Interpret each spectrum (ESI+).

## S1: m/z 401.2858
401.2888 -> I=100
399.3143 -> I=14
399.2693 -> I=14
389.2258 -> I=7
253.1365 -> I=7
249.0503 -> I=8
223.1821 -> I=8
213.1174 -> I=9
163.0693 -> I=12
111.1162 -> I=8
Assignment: No annotation. Eluted at 339 s.

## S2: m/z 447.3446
447.3447 -> I=36 C28H47O4+ precursor
445.2346 -> I=62
307.1913 -> I=92 C18H27O4+
167.0359 -> I=29
155.1806 -> I=35 C11H23+
149.0229 -> I=77 C8H5O3+
141.1649 -> I=100 C10H21+
99.1203 -> I=32
86.1016 -> I=27
85.1017 -> I=87 C6H13+
Assignment: The ion is C28H47O4+. Class: Benzene and substituted derivatives. Confidence 0.97. Eluted at 539 s.

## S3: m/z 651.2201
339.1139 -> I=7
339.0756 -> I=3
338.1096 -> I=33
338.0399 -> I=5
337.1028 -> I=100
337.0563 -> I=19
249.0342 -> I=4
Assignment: The ion is C36H36NaO10+. Confidence 0.97. Eluted at 86 s.

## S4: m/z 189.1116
189.1109 -> I=100 C9H17O4+ precursor
172.0925 -> I=2
171.1010 -> I=15 C9H15O3+ (loss of H2O)
153.0754 -> I=2
143.1071 -> I=3 C8H15O2+ (loss of CH2O2)
127.1045 -> I=3
125.0955 -> I=12 C8H13O+ (loss of CH2O2 + H2O)
107.0832 -> I=6
97.1022 -> I=11 C7H13+ (loss of C2H4O4)
83.0692 -> I=4
Assignment: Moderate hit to Azelaic acid, O=C(O)CCCCCCCC(=O)O; C9H16O4 as [M+H]+. The formula is firmer than the structure. Shorthand FA 9:1;O2. Compound class: Lipids and lipid-like molecules / Fatty Acyls. Eluted at 187 s.

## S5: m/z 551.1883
548.3580 -> I=5
388.3044 -> I=8
385.1192 -> I=4
342.1106 -> I=5
341.0973 -> I=20
194.0911 -> I=11
193.0851 -> I=47 C11H13O3+
150.0649 -> I=8
149.0591 -> I=100 C9H9O2+
105.0326 -> I=13 C7H5O+
Assignment: Likely formula C30H30O10 ([M+H]+, ion C30H31O10+). Class: Benzene and substituted derivatives. Confidence 0.96. Eluted at 363 s.
Ranked candidates for C30H30O10 [M+H]+: O=C(OCCOCCOC(=O)c1ccccc1C(=O)OCCOCCOC(=O)c1ccccc1)c1ccccc1 (in silico): 0.22; something else: 0.78

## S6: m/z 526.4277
526.4286 -> I=100 C27H60NO8+ precursor
511.3992 -> I=7
510.4047 -> I=23
510.3470 -> I=7
509.4026 -> I=82 C27H57O8+ (loss of NH3)
465.3813 -> I=7 C25H53O7+ (loss of C2H7NO)
327.1996 -> I=22 C14H31O8+
283.1780 -> I=6
177.1083 -> I=12
133.0859 -> I=16
Assignment: The ion is C27H60NO8+. Class: Organooxygen compounds. Confidence 0.92. Eluted at 401 s.

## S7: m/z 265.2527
265.2545 -> I=100 C18H33O+ precursor
248.2523 -> I=13
247.2408 -> I=24 C18H31+ (loss of H2O)
191.1778 -> I=5 C14H23+ (loss of C4H10O)
166.1712 -> I=6
139.0609 -> I=6
135.1213 -> I=13
121.0994 -> I=5
97.0581 -> I=11
95.0866 -> I=13 C7H11+
Assignment: The ion is C18H33O+. Confidence 0.90. Eluted at 464 s.

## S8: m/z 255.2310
237.2218 -> I=100 C16H29O+ (loss of H2O)
219.2111 -> I=45 C16H27+ (loss of 2 H2O)
209.2179 -> I=12
185.1570 -> I=24
181.1629 -> I=21
167.1416 -> I=28 C11H19O+ (loss of C5H12O)
149.1330 -> I=33
141.0898 -> I=12 C8H13O2+
113.0987 -> I=16
86.1110 -> I=12
Assignment: The ion is C16H31O2+. Confidence 0.97. Eluted at 343 s.

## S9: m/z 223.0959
223.0970 -> I=4 C12H15O4+ precursor
178.0830 -> I=4
178.0549 -> I=19
177.0529 -> I=100 C10H9O3+ (loss of C2H6O)
150.0230 -> I=9
149.0217 -> I=50 C8H5O3+ (loss of C4H10O)
148.9834 -> I=3
137.1345 -> I=3
Assignment: Diethyl phthalate, C12H14O4, [M+H]+, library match (level 2). SMILES CCOC(=O)c1ccccc1C(=O)OCC Isomers are not excluded. Class: Benzenoids > Benzene and substituted derivatives. Eluted at 281 s.

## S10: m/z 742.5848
742.5890 -> I=11 C42H80NO9+ precursor
725.5788 -> I=19
724.5762 -> I=36 C42H78NO8+ (loss of H2O)
724.5359 -> I=20
563.5212 -> I=16 C40H67O+
562.5117 -> I=25
544.5163 -> I=10
263.2550 -> I=16
262.2502 -> I=100 C18H32N+
262.2117 -> I=7
Assignment: Likely formula C42H79NO9 ([M+H]+, ion C42H80NO9+). Class: Sphingolipids. Confidence 0.96. Eluted at 540 s.

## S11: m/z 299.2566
299.2574 -> I=62 C18H35O3+ precursor
281.2478 -> I=75 C18H33O2+ (loss of H2O)
263.2368 -> I=100 C18H31O+ (loss of 2 H2O)
245.2263 -> I=59 C18H29+ (loss of 3 H2O)
225.1837 -> I=21 C14H25O2+ (loss of C4H10O)
179.1360 -> I=18
165.1298 -> I=29
111.1157 -> I=34 C8H15+
97.1002 -> I=23 C7H13+
95.0847 -> I=33 C7H11+
Assignment: The ion is C18H35O3+. Confidence 0.99. Eluted at 406 s.
Ranked candidates for C18H34O3 [M+H]+: FA 18:1+1O, CCCCCCCCC1OC1CCCCCCCC(=O)O: 0.25; something else: 0.75

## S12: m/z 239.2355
239.2329 -> I=36
221.2238 -> I=17
163.0758 -> I=55
125.1369 -> I=23
123.1168 -> I=38 C9H15+
109.0999 -> I=65 C8H13+
97.1014 -> I=44 C7H13+
95.0855 -> I=100 C7H11+
85.1024 -> I=53 C6H13+
81.0711 -> I=56 C6H9+
Assignment: The ion is C16H31O+. Class: Fatty Acyls. Confidence 1.00. Eluted at 457 s.

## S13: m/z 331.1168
166.0574 -> I=10
165.0532 -> I=51 C9H9O3+
150.0651 -> I=6
149.0597 -> I=100 C9H9O2+
121.0283 -> I=9 C7H5O2+
105.0326 -> I=10 C7H5O+
Assignment: Likely formula C18H18O6 ([M+H]+, ion C18H19O6+). Class: Benzene and substituted derivatives. Confidence 0.98. Eluted at 336 s.
Ranked candidates for C18H18O6 [M+H]+: O=C(OCCOCCOC(=O)c1ccc(O)cc1)c1ccccc1 (in silico): 0.17; O=C(OCCOCCOC(=O)c1ccccc1O)c1ccccc1 (in silico): 0.06; something else: 0.77

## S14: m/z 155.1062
155.1073 -> I=100 C9H15O2+ precursor
137.0948 -> I=21 C9H13O+ (loss of H2O)
119.0859 -> I=12 C9H11+ (loss of 2 H2O)
113.0544 -> I=6
109.1030 -> I=28 C8H13+ (loss of CH2O2)
101.0610 -> I=7 C5H9O2+ (loss of C4H6)
99.0407 -> I=6
95.0849 -> I=37 C7H11+ (loss of C2H4O2)
93.0702 -> I=10 C7H9+ (loss of C2H6O2)
85.0276 -> I=8 C4H5O2+ (loss of C5H10)
Assignment: The ion is C9H15O2+. Class: Lactones. Confidence 1.00. Eluted at 213 s.

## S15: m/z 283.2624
283.2637 -> I=34 C18H35O2+ precursor
266.2530 -> I=20
265.2513 -> I=100 C18H33O+ (loss of H2O)
247.2401 -> I=66 C18H31+ (loss of 2 H2O)
213.1806 -> I=14
195.1742 -> I=14 C13H23O+ (loss of C5H12O)
181.1601 -> I=18 C12H21O+
177.1643 -> I=19
167.1444 -> I=19 C11H19O+
139.1123 -> I=22 C9H15O+
Assignment: The ion is C18H35O2+. Confidence 1.00. Eluted at 464 s.

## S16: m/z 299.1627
282.1976 -> I=12
281.1511 -> I=11 C19H21O2+ (loss of H2O)
258.2261 -> I=14
239.2244 -> I=14
211.0826 -> I=12
187.1625 -> I=13
187.1135 -> I=15 C13H15O+
147.1163 -> I=13 C11H15+
133.0673 -> I=11
107.0501 -> I=100 C7H7O+
Assignment: The ion is C19H23O3+. Confidence 0.93. Eluted at 190 s.

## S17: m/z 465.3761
465.3751 -> I=100 C25H53O7+ precursor
284.1802 -> I=13
283.1759 -> I=81 C12H27O7+
271.2568 -> I=15
239.1491 -> I=9 C10H23O6+
221.1380 -> I=16
177.1122 -> I=41
133.0857 -> I=44
127.1494 -> I=10 C9H19+
89.0597 -> I=19
Assignment: Likely formula C25H52O7 ([M+H]+, ion C25H53O7+). Confidence 0.96. Eluted at 401 s.
Ranked candidates for C25H52O7 [M+H]+: CCCCCCCCCCCCCOCCOCCOCCOCCOCCOCCO: 0.34; CC(C)CCCCCCCCCCOCCOCCOCCOCCOCCOCCO: 0.13; something else: 0.53

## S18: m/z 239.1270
164.0764 -> I=14
163.0747 -> I=100 C10H11O2+ (loss of C3H8O2)
105.0328 -> I=28 C7H5O+
Assignment: Likely formula C13H18O4 ([M+H]+, ion C13H19O4+). Class: Benzene and substituted derivatives. Confidence 1.00. Eluted at 236 s.
Ranked candidates for C13H18O4 [M+H]+: 1-(2-hydroxypropoxy)propan-2-yl benzoate, CC(O)COCC(C)OC(=O)c1ccccc1: 0.30; 3-(3-hydroxypropoxy)propyl benzoate, O=C(OCCCOCCCO)c1ccccc1: 0.12; 2-(2-hydroxypropoxy)propyl benzoate, CC(O)COC(C)COC(=O)c1ccccc1: 0.06; 1-(1-hydroxypropan-2-yloxy)propan-2-yl benzoate, CC(CO)OCC(C)OC(=O)c1ccccc1: 0.06; 2-(1-hydroxypropan-2-yloxy)propyl benzoate, CC(CO)OC(C)COC(=O)c1ccccc1: 0.03; something else: 0.43

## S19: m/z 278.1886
278.1894 -> I=100 C20H24N+ precursor
234.1416 -> I=3
233.1317 -> I=13 C18H17+ (loss of C2H7N)
218.1115 -> I=4
205.1021 -> I=3 C16H13+ (loss of C4H11N)
203.0824 -> I=2
192.0923 -> I=2
191.0849 -> I=5 C15H11+ (loss of C5H13N)
179.0834 -> I=3
105.0693 -> I=2 C8H9+
Assignment: The ion is C20H24N+. Class: Dibenzocycloheptenes. Confidence 1.00. Eluted at 247 s.

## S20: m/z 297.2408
297.2424 -> I=6 C18H33O3+ precursor
280.2330 -> I=18
279.2318 -> I=100 C18H31O2+ (loss of H2O)
261.2159 -> I=6
169.1213 -> I=48 C10H17O2+
153.1259 -> I=6 C10H17O+
137.1321 -> I=6 C10H17+
123.1162 -> I=9 C9H15+
109.1003 -> I=10 C8H13+
95.0846 -> I=8 C7H11+
Assignment: The ion is C18H33O3+. Confidence 1.00. Eluted at 381 s.

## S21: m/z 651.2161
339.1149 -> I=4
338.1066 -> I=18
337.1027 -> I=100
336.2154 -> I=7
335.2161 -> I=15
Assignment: The ion is C36H36NaO10+. Confidence 0.98. Eluted at 319 s.

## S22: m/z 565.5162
563.3898 -> I=12
547.5126 -> I=11 C36H67O3+ (loss of H2O)
529.4987 -> I=16 C36H65O2+ (loss of 2 H2O)
284.2644 -> I=16
283.2618 -> I=74 C18H35O2+
266.2563 -> I=16
265.2527 -> I=100 C18H33O+
247.2389 -> I=20
207.1348 -> I=14
199.1672 -> I=8 C12H23O2+
Assignment: The ion is C36H69O4+. Class: Fatty Acyls. Confidence 1.00. Eluted at 464 s.

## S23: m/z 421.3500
421.3476 -> I=100 C23H49O6+ precursor
315.2885 -> I=5 C19H39O3+
271.2505 -> I=7
240.1577 -> I=6
239.1470 -> I=47 C10H23O6+
177.1127 -> I=19
134.0868 -> I=5
133.0857 -> I=32
127.1487 -> I=10 C9H19+
113.1283 -> I=6
Assignment: The ion is C23H49O6+. Class: Organooxygen compounds. Possibly formed in the source. Confidence 0.99. Eluted at 399 s.

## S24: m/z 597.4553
597.4559 -> I=100 C31H65O10+ precursor
415.2535 -> I=32 C18H39O10+
315.2865 -> I=16 C19H39O3+
283.1655 -> I=11
271.2603 -> I=18 C17H35O2+
265.1644 -> I=9 C12H25O6+
221.1382 -> I=26 C10H21O5+
177.1104 -> I=40 C8H17O4+
133.0852 -> I=49 C6H13O3+
89.0624 -> I=11
Assignment: Likely formula C31H64O10 ([M+H]+, ion C31H65O10+). Class: Organooxygen compounds. Confidence 0.92. Eluted at 398 s.
Ranked candidates for C31H64O10 [M+H]+: CCCCCCCCCCCCCOCCOCCOCCOCCOCCOCCOCCOCCOCCO: 0.16; CC(C)CCCCCCCCCCOCCOCCOCCOCCOCCOCCOCCOCCOCCO: 0.05; something else: 0.79

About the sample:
Source: Homo sapiens
Acquired on: maXis
Run details: clinical group: deceased; extract: 80% methanol; method: reverse phase C18, positive ESI, maXis II; material: skin swab; treatment: decomposition of donor body outdoors
Data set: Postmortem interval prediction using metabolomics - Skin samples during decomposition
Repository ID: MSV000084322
